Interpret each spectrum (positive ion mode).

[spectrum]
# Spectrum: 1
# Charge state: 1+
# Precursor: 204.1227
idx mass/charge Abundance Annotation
1 57.036 26
2 60.082 50
3 80.948 66
4 84.084 33
5 85.029 840 C4H5O2+ acylcarnitine marker
6 144.101 69 C7H14NO2+
7 145.049 127 C6H9O4+
8 162.115 25
9 162.948 24
10 204.123 1000 precursor
Assignment: Neutral formula C9H17NO4 ([M+H]+); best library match Acetylcarnitine, SMILES CC(=O)OC(CC(=O)[O-])C[N+](C)(C)C. Compound class: Lipids and lipid-like molecules / Fatty Acyls. RT = 0.4 min

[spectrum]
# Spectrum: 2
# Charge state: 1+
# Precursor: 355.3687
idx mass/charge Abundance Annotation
1 69.072 33
2 83.087 35
3 97.102 30
4 121.101 24
5 135.117 37
6 149.133 30
7 303.305 120
8 321.316 223
9 338.342 1000 C22H44NO+
10 340.347 37
Assignment: Best ion formula, uncertain: C22H47N2O+. (p = 0.81). RT = 4.6 min

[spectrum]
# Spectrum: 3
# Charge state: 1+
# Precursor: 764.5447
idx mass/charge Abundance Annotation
1 184.073 33
2 413.263 101
3 573.662 37
4 575.502 1000 C37H67O4+
5 579.531 58 C37H71O4+
6 617.179 61
7 701.559 203
8 747.521 89 C40H76O10P+
9 752.540 458
10 764.541 223 precursor
Assignment: Composition C40H79NO10P+; not identified further. Class: Glycerophospholipids. (p = 0.98). RT = 5.5 min

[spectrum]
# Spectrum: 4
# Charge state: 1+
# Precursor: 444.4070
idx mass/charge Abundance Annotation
1 121.101 54 C9H13+
2 139.110 140
3 149.095 28
4 185.117 187 C10H17O3+
5 203.127 747 C10H19O4+
6 270.315 1000 C18H40N+
7 315.252 308 C18H35O4+
8 427.300 56
9 427.376 643 C26H51O4+
10 427.407 27
Assignment: Composition C26H54NO4+; not identified further. Class: Fatty Acyls. (p = 1.00). RT = 5.7 min

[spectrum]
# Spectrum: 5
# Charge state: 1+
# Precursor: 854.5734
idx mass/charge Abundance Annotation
1 71.062 5
2 184.073 162 C5H15NO4P+
3 219.174 27 C15H23O+
4 220.178 29
5 221.181 14
6 577.519 24 C37H69O4+
7 787.533 8
8 804.557 123 C46H79NO8P+
9 854.570 1000 precursor
Assignment: Level 3: PC 42:10 | C50H80NO8P | [M+H]+. RT = 5.7 min

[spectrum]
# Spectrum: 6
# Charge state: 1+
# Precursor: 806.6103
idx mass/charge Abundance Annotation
1 86.097 27
2 125.000 62 C2H6O4P+
3 184.073 1000 C5H15NO4P+
4 184.864 32
5 184.960 62
6 185.066 47
7 185.167 35
8 496.339 45 C24H51NO7P+
9 550.329 25
10 803.988 207
Assignment: Composition C47H85NO7P+; not identified further. Class: Glycerophospholipids. (p = 0.99). RT = 6.2 min

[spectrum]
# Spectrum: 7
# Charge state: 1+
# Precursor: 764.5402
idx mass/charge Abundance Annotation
1 184.073 46
2 185.077 17
3 253.252 10
4 327.290 12
5 340.284 14
6 579.535 1000 C37H71O4+
7 623.503 185 C34H72O7P+
8 760.573 73
9 761.577 22
10 764.540 517 precursor
Assignment: PS 34:0, C40H78NO10P, [M+H]+; phosphatidylserine by its class-specific fragments. RT = 6.3 min

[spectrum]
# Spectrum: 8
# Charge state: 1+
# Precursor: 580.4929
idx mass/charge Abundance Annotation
1 149.095 55 C10H13O+
2 229.158 149 C16H21O+
3 247.168 143 C16H23O2+
4 257.153 93 C17H21O2+
5 275.164 360 C17H23O3+
6 293.174 223 C17H25O4+
7 311.185 154 C17H27O5+
8 517.461 576 C34H61O3+
9 563.465 1000 C35H63O5+
10 580.493 903 precursor
Assignment: Likely formula C35H62O5 ([M+NH4]+, ion C35H66NO5+). (p = 0.89). RT = 6.9 min

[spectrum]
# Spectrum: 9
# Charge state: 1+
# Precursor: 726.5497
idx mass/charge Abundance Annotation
1 305.281 23
2 337.272 711 C21H37O3+
3 339.290 99 C21H39O3+
4 388.260 34
5 390.275 344 C20H41NO4P+
6 460.280 43 C23H43NO6P+
7 585.522 1000 C39H69O3+
8 708.531 28
9 709.503 60
10 724.190 20
Assignment: Composition C41H77NO7P+; not identified further. Class: Glycerophospholipids. (p = 0.99). RT = 6.9 min

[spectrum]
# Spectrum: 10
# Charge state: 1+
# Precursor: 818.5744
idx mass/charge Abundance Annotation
1 184.072 1000 C5H15NO4P+
2 502.327 41 C26H49NO6P+
3 506.357 27
4 760.580 449
5 774.594 211
6 783.574 227
7 784.580 902
8 786.608 33
9 808.574 28
10 810.592 65
Assignment: The ion is best explained as C47H81NO8P+. RT = 7.1 min

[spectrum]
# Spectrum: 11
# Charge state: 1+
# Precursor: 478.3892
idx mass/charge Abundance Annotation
1 88.076 45 C4H10NO+
2 88.113 1000 C5H14N+
3 418.439 13
4 436.452 14
5 461.291 11
6 478.389 592 precursor
Assignment: Composition C29H52NO4+; not identified further. Class: Steroids and steroid derivatives. (p = 0.94). RT = 7.6 min

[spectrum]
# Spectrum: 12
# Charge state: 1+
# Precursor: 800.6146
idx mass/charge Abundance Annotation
1 184.073 1000 C5H15NO4P+
2 185.076 63
3 741.483 22
4 757.511 25
5 762.598 102 C42H85NO8P+
6 782.668 19
Assignment: Composition C45H87NO8P+; not identified further. Class: Glycerophospholipids. (p = 1.00). RT = 7.6 min

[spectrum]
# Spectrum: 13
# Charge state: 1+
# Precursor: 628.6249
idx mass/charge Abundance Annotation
1 239.237 11
2 313.274 365 C19H37O3+
3 341.304 63 C21H41O3+
4 383.317 27
5 411.346 49
6 439.377 21
7 467.407 29
8 593.585 1000 C39H77O3+
9 611.597 309 C39H79O4+
10 628.622 199 precursor
Assignment: Likely formula C39H78O4 ([M+NH4]+, ion C39H82NO4+). Class: Glycerolipids. (p = 0.99). RT = 9.4 min

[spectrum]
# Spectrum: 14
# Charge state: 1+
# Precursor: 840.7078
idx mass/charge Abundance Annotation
1 491.409 260 C31H55O4+
2 493.424 273 C31H57O4+
3 519.440 177 C33H59O4+
4 573.484 109 C37H65O4+
5 575.504 117 C37H67O4+
6 601.518 329 C39H69O4+
7 786.599 279
8 790.626 93
9 790.689 883 C49H92NO6+
10 840.706 1000 precursor
Assignment: Composition C53H94NO6+; not identified further. Class: Glycerolipids. (p = 0.98). RT = 9.7 min

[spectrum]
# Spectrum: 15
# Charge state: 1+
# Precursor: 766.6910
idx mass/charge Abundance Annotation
1 467.409 172 C29H55O4+
2 493.423 202 C31H57O4+
3 495.442 121 C31H59O4+
4 521.459 174 C33H61O4+
5 523.472 74 C33H63O4+
6 549.487 71 C35H65O4+
7 577.524 113
8 579.532 1000 C37H71O4+
9 694.539 118
10 766.690 883 precursor
Assignment: Likely formula C47H88O6 ([M+NH4]+, ion C47H92NO6+). Class: Glycerolipids. (p = 0.90). RT = 9.9 min

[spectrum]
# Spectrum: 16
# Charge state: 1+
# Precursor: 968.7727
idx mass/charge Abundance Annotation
1 337.274 21 C21H37O3+
2 361.271 9 C23H37O3+
3 599.502 15 C39H67O4+
4 621.487 12 C41H65O4+
5 623.503 114 C41H67O4+
6 647.504 164 C43H67O4+
7 671.504 23 C45H67O4+
8 944.767 35
9 951.743 40 C63H99O6+
10 968.768 1000 precursor
Assignment: Composition C63H102NO6+; not identified further. Class: Glycerolipids. (p = 1.00). RT = 9.9 min

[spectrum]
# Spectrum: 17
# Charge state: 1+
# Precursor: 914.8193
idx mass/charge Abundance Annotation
1 88.113 359
2 573.488 583 C37H65O4+
3 599.501 365 C39H67O4+
4 601.519 232 C39H69O4+
5 603.534 1000 C39H71O4+
6 853.726 134
7 870.756 201 C55H100NO6+
8 885.674 457
9 885.765 768
10 897.752 240
Assignment: Composition C58H108NO6+; not identified further. Class: Glycerolipids. (p = 0.91). RT = 10.0 min

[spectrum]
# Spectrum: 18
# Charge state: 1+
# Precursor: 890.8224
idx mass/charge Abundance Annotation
1 59.062 7
2 88.113 129
3 575.501 9 C37H67O4+
4 577.519 111 C37H69O4+
5 591.493 7
6 603.536 39 C39H71O4+
7 610.487 7
8 631.568 7 C41H75O4+
9 873.749 16
10 890.809 1000 precursor
Assignment: Composition C56H108NO6+; not identified further. Class: Glycerolipids. (p = 1.00). RT = 10.2 min

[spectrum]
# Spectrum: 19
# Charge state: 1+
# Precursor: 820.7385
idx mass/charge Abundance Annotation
1 521.455 58 C33H61O4+
2 523.470 198 C33H63O4+
3 535.470 58 C34H63O4+
4 547.470 252 C35H63O4+
5 549.485 192 C35H65O4+
6 575.501 169 C37H67O4+
7 577.518 72 C37H69O4+
8 808.581 55
9 808.738 157
10 820.738 1000 precursor
Assignment: Composition C51H98NO6+; not identified further. Class: Glycerolipids. (p = 1.00). RT = 10.2 min

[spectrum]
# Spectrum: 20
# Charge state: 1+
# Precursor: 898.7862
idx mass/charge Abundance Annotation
1 263.236 119 C18H31O+
2 599.498 892
3 601.513 985
4 602.551 120 C39H72NO3+
5 603.115 95
6 603.524 150 C38H69NO4+•
7 863.745 155 C57H99O5+
8 881.751 1000
9 895.905 96
10 898.777 691 precursor
Assignment: Level 4: C57H104NO6+. RT = 10.3 min

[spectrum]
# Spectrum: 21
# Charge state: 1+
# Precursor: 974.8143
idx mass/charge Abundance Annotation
1 339.290 28 C21H39O3+
2 575.503 46 C37H67O4+
3 627.535 174 C41H71O4+
4 629.548 67 C41H73O4+
5 651.536 132 C43H71O4+
6 653.549 49 C43H73O4+
7 933.789 34 C61H105O6+
8 950.813 101
9 957.792 39 C63H105O6+
10 974.819 1000 precursor
Assignment: Composition C63H108NO6+; not identified further. Class: Glycerolipids. (p = 0.92). RT = 10.5 min

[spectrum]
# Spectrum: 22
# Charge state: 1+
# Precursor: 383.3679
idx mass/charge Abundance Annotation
1 133.101 54 C10H13+
2 135.117 60 C10H15+
3 147.116 158 C11H15+
4 149.133 59 C11H17+
5 161.132 137 C12H17+
6 175.147 63 C13H19+
7 215.179 49 C16H23+
8 257.225 41 C19H29+
9 369.352 242 C27H45+
10 383.367 1000 precursor
Assignment: Composition C28H47+; not identified further. Class: Steroids and steroid derivatives. (p = 0.97). RT = 10.8 min.
Structure candidates for C28H48O [M+H-H2O]+, most likely first: Campesterol, CC(C)C(C)CCC(C)C1CCC2C3CC=C4CC(O)CCC4(C)C3CCC12C, p=0.08 | CCC(C)CCCC(C)C1CCC2C3CC=C4CC(O)CCC4(C)C3CCC12C, p=0.04 | something else, p=0.88

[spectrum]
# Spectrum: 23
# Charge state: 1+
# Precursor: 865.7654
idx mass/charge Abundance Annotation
1 561.524 92
2 563.538 135
3 565.554 98 C37H73O3+
4 573.489 33
5 579.534 697
6 587.540 94
7 601.517 36
8 843.782 46
9 860.805 195
10 865.761 1000 precursor
Assignment: Best ion formula, uncertain: C55H102NaO5+. RT = 10.9 min

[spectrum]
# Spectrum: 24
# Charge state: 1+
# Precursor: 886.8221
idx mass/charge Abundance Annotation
1 579.533 14
2 587.539 41 C39H71O3+
3 589.555 1000 C39H73O3+
4 591.569 59 C39H75O3+
5 599.503 135
6 601.517 11
7 865.760 21
8 866.816 19
9 869.794 261 C57H105O5+
10 886.822 644 precursor
Assignment: Best ion formula, uncertain: C57H108NO5+. RT = 10.9 min

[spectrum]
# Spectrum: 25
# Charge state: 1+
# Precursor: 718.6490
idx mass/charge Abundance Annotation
1 135.116 19
2 147.116 25
3 161.132 24
4 175.148 19
5 243.210 24
6 287.273 14
7 369.352 417 C27H45+
8 397.384 1000 C29H49+
9 701.617 15
10 718.649 309 precursor
Assignment: Composition C49H84NO2+; not identified further. Class: Steroids and steroid derivatives. (p = 1.00). RT = 10.9 min

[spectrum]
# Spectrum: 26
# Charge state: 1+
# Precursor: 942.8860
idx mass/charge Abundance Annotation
1 599.499 29
2 601.517 109 C39H69O4+
3 619.601 31
4 643.601 442 C43H79O3+
5 645.617 853 C43H81O3+
6 647.631 38 C43H83O3+
7 669.614 32
8 921.823 660
9 925.855 267 C61H113O5+
10 942.883 1000 precursor
Assignment: Best ion formula, uncertain: C61H116NO5+. RT = 11.4 min

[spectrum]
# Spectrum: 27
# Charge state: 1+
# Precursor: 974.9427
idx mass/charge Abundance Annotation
1 605.549 115 C39H73O4+
2 619.602 66 C41H79O3+
3 633.581 38 C41H77O4+
4 645.616 60 C43H81O3+
5 647.632 427 C43H83O3+
6 673.648 340 C45H85O3+
7 675.664 857 C45H87O3+
8 701.679 159 C47H89O3+
9 957.919 170 C63H121O5+
10 974.946 1000 precursor
Assignment: Best ion formula, uncertain: C63H124NO5+. RT = 12.2 min

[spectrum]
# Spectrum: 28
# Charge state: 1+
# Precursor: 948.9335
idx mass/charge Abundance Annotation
1 577.518 53
2 605.549 96
3 619.602 150 C41H79O3+
4 621.617 239 C41H81O3+
5 633.581 72
6 647.633 406 C43H83O3+
7 649.649 860 C43H85O3+
8 675.664 522 C45H87O3+
9 931.904 176 C61H119O5+
10 948.931 1000 precursor
Assignment: Best ion formula, uncertain: C61H122NO5+. RT = 12.2 min

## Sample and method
Species: Mus musculus
Preparation in this study: Plasma from 10-month-old offspring analysed by untargeted QTOF LC-MS; pooled plasma, experiment pool and lipid standard runs included.
Material: plasma
Treatment: maternal Mediterranean diet plus BPA
Time: 10 months
Study: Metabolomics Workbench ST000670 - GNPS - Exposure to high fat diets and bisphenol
